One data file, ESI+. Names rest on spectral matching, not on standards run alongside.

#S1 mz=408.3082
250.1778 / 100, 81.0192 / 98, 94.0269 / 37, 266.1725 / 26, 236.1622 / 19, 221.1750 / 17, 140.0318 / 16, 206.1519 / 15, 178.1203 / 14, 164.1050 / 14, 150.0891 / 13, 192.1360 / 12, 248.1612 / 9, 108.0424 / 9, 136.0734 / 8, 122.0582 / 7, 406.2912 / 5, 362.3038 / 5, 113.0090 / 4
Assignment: Unassigned. It comes off at 14.7 min.

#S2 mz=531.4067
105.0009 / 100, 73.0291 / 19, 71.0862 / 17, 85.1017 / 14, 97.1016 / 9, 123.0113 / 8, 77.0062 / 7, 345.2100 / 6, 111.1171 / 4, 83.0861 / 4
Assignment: Fragment formulas: 105.0009 C3H5O2S+, 73.0291 C3H5O2+, 71.0862 C5H11+. [M+H]+ of C30H58O5S; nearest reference CCCCCCCCCCCCOC(=O)CCSCCC(=O)OCCCCCCC(O)CCCCC, or a close isomer. The spectrum does not place double bonds or branches. It comes off at 15.2 min.

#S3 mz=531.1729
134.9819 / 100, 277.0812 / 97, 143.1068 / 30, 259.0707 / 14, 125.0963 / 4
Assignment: Unknown. It comes off at 15.6 min.

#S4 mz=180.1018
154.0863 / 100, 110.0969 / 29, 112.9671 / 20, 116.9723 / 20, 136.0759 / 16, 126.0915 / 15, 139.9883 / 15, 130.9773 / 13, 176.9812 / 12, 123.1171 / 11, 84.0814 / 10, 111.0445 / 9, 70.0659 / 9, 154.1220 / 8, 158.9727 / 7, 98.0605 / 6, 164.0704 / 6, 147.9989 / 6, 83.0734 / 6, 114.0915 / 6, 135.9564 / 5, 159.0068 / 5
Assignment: Fragments: 154.0863 C8H12NO2+, 136.0759 C8H10NO+, 110.0969 C7H12N+. Composition C10H14NO2+; not identified further. It comes off at 15.6 min.

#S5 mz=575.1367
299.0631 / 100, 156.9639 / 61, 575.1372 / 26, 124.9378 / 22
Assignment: Not annotated. It comes off at 15.6 min.

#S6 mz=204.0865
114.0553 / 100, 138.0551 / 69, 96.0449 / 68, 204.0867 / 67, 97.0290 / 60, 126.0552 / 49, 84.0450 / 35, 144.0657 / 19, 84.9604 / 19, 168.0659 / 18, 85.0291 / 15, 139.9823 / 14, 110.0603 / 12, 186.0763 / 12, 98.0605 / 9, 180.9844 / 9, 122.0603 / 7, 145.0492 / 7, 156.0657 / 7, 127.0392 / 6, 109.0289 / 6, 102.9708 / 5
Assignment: Fragments: 138.0551 C7H8NO2+, 114.0553 C5H8NO2+, 97.0290 C5H5O2+, 96.0449 C5H6NO+. Composition C8H14NO5+; not identified further. It comes off at 15.7 min.
Ranked candidates: CC1=NC2C(O1)OC(CO)C(O)C2O as [M+H]+ (20%); N-acetylglucosamine, CC(=O)NC1C(O)OC(CO)C(O)C1O as [M+H-H2O]+ (5%); other (75%)

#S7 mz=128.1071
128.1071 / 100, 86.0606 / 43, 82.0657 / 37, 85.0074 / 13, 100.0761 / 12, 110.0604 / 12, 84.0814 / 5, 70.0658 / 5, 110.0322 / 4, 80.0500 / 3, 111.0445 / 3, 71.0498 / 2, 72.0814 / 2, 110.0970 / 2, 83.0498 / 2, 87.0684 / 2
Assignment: Fragments: 100.0761 C5H10NO+, 86.0606 C4H8NO+, 84.0814 C5H10N+, 82.0657 C5H8N+. Composition C7H14NO+; not identified further. It comes off at 15.7 min.

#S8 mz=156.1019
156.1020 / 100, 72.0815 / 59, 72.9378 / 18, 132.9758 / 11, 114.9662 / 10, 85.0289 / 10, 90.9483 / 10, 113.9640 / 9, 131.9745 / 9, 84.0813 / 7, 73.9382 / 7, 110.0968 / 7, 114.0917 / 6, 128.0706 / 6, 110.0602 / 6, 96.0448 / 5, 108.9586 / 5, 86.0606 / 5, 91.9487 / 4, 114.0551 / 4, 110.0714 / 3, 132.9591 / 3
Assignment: Composition C8H14NO2+; not identified further. It comes off at 15.8 min.

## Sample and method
Species: Streptomyces clavuligerus
Acquired on: Q Exactive
Genotype: nocE overexpression
Extract: methanol
Data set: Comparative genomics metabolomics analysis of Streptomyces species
